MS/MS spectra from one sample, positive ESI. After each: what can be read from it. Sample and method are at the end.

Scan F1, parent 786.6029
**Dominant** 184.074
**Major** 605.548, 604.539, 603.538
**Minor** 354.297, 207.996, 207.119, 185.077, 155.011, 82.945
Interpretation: Lipid: PC 36:2 (C44H84NO8P, [M+H]+). Observed at 6.7 min.

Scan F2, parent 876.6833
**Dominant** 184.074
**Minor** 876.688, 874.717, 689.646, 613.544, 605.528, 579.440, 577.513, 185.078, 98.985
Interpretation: Lipid: PC O-44:6 (C52H94NO7P, [M+H]+). Observed at 8.6 min.

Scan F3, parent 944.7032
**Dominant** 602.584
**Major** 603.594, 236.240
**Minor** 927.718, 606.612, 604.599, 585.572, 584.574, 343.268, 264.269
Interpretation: Lipid Hex2Cer 40:2;O2 (C52H97NO13, [M+H]+); chains and positions are not fixed. (p = 0.93). Observed at 9.6 min.

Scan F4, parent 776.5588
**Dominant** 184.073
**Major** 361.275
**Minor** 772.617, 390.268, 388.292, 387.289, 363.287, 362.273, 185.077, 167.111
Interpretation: Tentative composition C45H79NO7P+. Class: Glycerophospholipids. (p = 0.74). Observed at 11.3 min.

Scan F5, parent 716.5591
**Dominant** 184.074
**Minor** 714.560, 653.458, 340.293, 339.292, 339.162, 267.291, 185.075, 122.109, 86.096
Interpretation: Lipid: PC O-32:2 (C40H78NO7P, [M+H]+). Sum composition; the individual chains are not resolved. Observed at 11.6 min.

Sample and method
MS platform: maXis
This injection: run type: blank
Title: WinCF pH Experiments
Keywords: cystic fibrosis
MassIVE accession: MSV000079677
